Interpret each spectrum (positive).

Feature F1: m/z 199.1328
strong (>30%): 181.1224 [C11H17O2+ (loss of H2O)] 85.0650 [C5H9O+] 135.1169 [C10H15+ (loss of CH2O2 + H2O)] 139.1118 [C9H15O+ (loss of C2H4O2)] 79.0545 [C6H7+] 153.1275 [C10H17O+ (loss of CH2O2)] 93.0700 [C7H9+]
medium (5-30%): 97.0649 [C6H9O+] 163.1119 [C11H15O+ (loss of 2 H2O)] 123.0805 [C8H11O+ (loss of C3H8O2)] 107.0856 [C8H11+ (loss of C3H8O3)] 121.1012 [C9H13+ (loss of C2H6O3)] 111.0806 [C7H11O+ (loss of C4H8O2)] 139.0755 [C8H11O2+ (loss of C3H8O)] 125.0962 [C8H13O+ (loss of C3H6O2)] 125.0598 [C7H9O2+ (loss of C4H10O)] 145.1014 [C11H13+ (loss of 3 H2O)] 111.0441 [C6H7O2+ (loss of C5H12O)] 95.0856 [C7H11+] 199.1329 [C11H19O3+ precursor] 81.0701 [C6H9+] 83.0494 [C5H7O+]
Best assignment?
Level 3: related to the [M+H]+ ion of Dihydroactinidiolide, CC1(C)CCCC2(C)OC(=O)C=C12, with +H2O (+18.0106 Da). Ion formula C11H19O3+. The scaffold is a hypothesis. RT = 7.0 min

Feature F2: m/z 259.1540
strong (>30%): 191.1067 [C12H15O2+ (loss of CH8O3)] 163.1118 [C11H15O+ (loss of C2H8O4)] 181.1224 [C11H17O2+ (loss of C2H6O3)] 227.1280 [C12H19O4+ (loss of CH4O)] 111.0441 [C6H7O2+] 209.1173 [C12H17O3+ (loss of CH6O2)] 245.1385 [C12H21O5+ (loss of CH2)] 121.1012 [C9H13+]
medium (5-30%): 135.1169 [C10H15+] 153.1275 [C10H17O+] 145.1012 [C11H13+] 173.0962 [C12H13O+ (loss of CH10O4)] 109.1013 [C8H13+] 115.0390 [C5H7O3+] 111.0805 [C7H11O+] 93.0700 [C7H9+] 83.0493 [C5H7O+] 149.0961 [C10H13O+] 81.0701 [C6H9+] 107.0856 [C8H11+] 131.0856 [C10H11+] 147.1168 [C11H15+]
What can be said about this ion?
Ion C13H23O5+, likely [M+H]+ of C13H22O5; structure open. RT = 7.0 min

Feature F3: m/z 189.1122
strong (>30%): 143.0704 [C7H11O3+ (loss of C2H6O)] 111.0805 [C7H11O+ (loss of C2H6O3)]
medium (5-30%): 129.0910 [C7H13O2+ (loss of C2H4O2)] 97.0649 [C6H9O+ (loss of C3H8O3)] 175.0966 [C8H15O4+ (loss of CH2)] 125.0598 [C7H9O2+ (loss of C2H8O2)] 157.0861 [C8H13O3+ (loss of CH4O)] 79.0545 [C6H7+]
weak (<5%): 87.0805 [C5H11O+]
What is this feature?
Ion C9H17O4+, likely [M+H]+ of C9H16O4; structure open. RT = 7.1 min

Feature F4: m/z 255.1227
strong (>30%): 191.0703 [C11H11O3+ (loss of C2H8O2)] 107.0857 [C8H11+] 195.1017 [C11H15O3+ (loss of C2H4O2)] 119.0856 [C9H11+] 149.0963 [C10H13O+] 123.0806 [C8H11O+] 135.0805 [C9H11O+] 177.0913 [C11H13O2+ (loss of C2H6O3)] 223.0968 [C12H15O4+ (loss of CH4O)] 163.0756 [C10H11O2+ (loss of C3H8O3)] 167.1067 [C10H15O2+ (loss of C3H4O3)] 121.1013 [C9H13+] 133.1012 [C10H13+] 192.1097 109.1015 [C8H13+] 205.0863 [C12H13O3+ (loss of CH6O2)] 237.1490 177.1270 [C12H17O+ (loss of CH2O4)] 95.0857 [C7H11+] 151.1119 [C10H15O+] 93.0699 [C7H9+] 137.0963 [C9H13O+]
What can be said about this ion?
The ion is C13H19O5+. RT = 7.0 min

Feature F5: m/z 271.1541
strong (>30%): 239.1282 [C13H19O4+ (loss of CH4O)] 121.1013 [C9H13+] 221.1175 [C13H17O3+ (loss of CH6O2)] 203.1069 [C13H15O2+ (loss of CH8O3)] 193.1225 [C12H17O2+ (loss of C2H6O3)] 175.1120 [C12H15O+ (loss of C2H8O4)]
medium (5-30%): 179.1068 [C11H15O2+ (loss of C3H8O3)] 211.1326 [C12H19O3+ (loss of C2H4O2)] 133.1013 [C10H13+] 111.0442 [C6H7O2+] 101.0235 [C4H5O3+] 137.0600 [C8H9O2+] 109.0649 [C7H9O+] 157.1015 [C12H13+] 123.0805 [C8H11O+] 179.0708 147.1170 [C11H15+] 119.0856 [C9H11+] 185.0963 [C13H13O+ (loss of CH10O4)] 93.0700 [C7H9+] 161.0962 [C11H13O+] 253.1418
What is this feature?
Ion C14H23O5+, likely [M+H]+ of C14H22O5; structure open. RT = 7.0 min

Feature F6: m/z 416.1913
strong (>30%): 321.1336 [C17H21O6+ (loss of C2H9NO3)] 349.1279 [C18H21O7+ (loss of CH9NO2)] 367.1387 [C18H23O8+ (loss of CH7NO)] 289.1073 [C16H17O5+] 339.1440 [C17H23O7+ (loss of C2H7NO2)] 381.1505 307.1181 [C16H19O6+] 349.1659 261.1125 229.0865 353.1598 [C18H25O7+ (loss of CH5NO2)] 381.1984 303.1229 [C17H19O5+] 247.0962 303.1594 [C18H23O4+] 275.1284 [C16H19O4+] 163.0756 [C10H11O2+] 293.1386 [C16H21O5+] 279.1234 [C15H19O5+] 321.1704 [C18H25O5+ (loss of CH5NO4)] 243.1028 201.0914 [C13H13O2+]
Which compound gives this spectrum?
Ion C19H30NO9+, likely [M+NH4]+ of C19H26O9; structure open. RT = 7.0 min

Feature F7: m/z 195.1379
strong (>30%): 123.0805 [C8H11O+ (loss of C4H8O)] 135.1169 [C10H15+ (loss of C2H4O2)] 177.1275 [C12H17O+ (loss of H2O)] 195.1380 [C12H19O2+ precursor]
medium (5-30%): 93.0700 [C7H9+] 107.0856 [C8H11+ (loss of C4H8O2)] 149.1326 [C11H17+ (loss of CH2O2)] 121.1012 [C9H13+ (loss of C3H6O2)] 159.1170 [C12H15+ (loss of 2 H2O)] 163.0391 95.0856 [C7H11+] 135.0805 [C9H11O+ (loss of C3H8O)] 133.1013 [C10H13+ (loss of C2H6O2)] 137.0961 [C9H13O+ (loss of C3H6O)] 149.0963 [C10H13O+ (loss of C2H6O)] 111.0805 [C7H11O+ (loss of C5H8O)] 81.0701 [C6H9+] 109.1013 [C8H13+ (loss of C4H6O2)] 153.0912 [C9H13O2+ (loss of C3H6)] 177.0922 79.0545 [C6H7+] 105.0699 [C8H9+ (loss of C4H10O2)]
Which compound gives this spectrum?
The ion is C12H19O2+. RT = 7.0 min

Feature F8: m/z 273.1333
strong (>30%): 171.1018 [C9H15O3+] 111.0805 [C7H11O+] 153.0912 [C9H13O2+] 135.0805 [C9H11O+] 241.1072 [C12H17O5+ (loss of CH4O)] 125.0962 [C8H13O+] 111.0442 [C6H7O2+] 163.0755 [C10H11O2+]
medium (5-30%): 107.0856 [C8H11+] 223.0969 [C12H15O4+ (loss of CH6O2)] 177.0911 [C11H13O2+ (loss of C2H8O4)] 181.0862 [C10H13O3+ (loss of C3H8O3)] 199.0962 [C10H15O4+ (loss of C3H6O2)] 95.0856 [C7H11+] 195.1017 [C11H15O3+ (loss of C2H6O3)] 167.1068 [C10H15O2+] 93.0700 [C7H9+] 205.0863 [C12H13O3+ (loss of CH8O3)] 121.0648 [C8H9O+] 109.1014 [C8H13+] 215.0468 191.0702 [C11H11O3+ (loss of C2H10O3)]
What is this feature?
Ion C13H21O6+, likely [M+H]+ of C13H20O6; structure open. RT = 7.0 min

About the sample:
Acquired on: Q Exactive
Preparation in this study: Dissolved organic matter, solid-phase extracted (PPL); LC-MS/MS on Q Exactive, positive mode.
Method: Q Exactive, positive mode, MS2
Material: dissolved organic matter
Study: DOM Interlab-LCMS Lab1
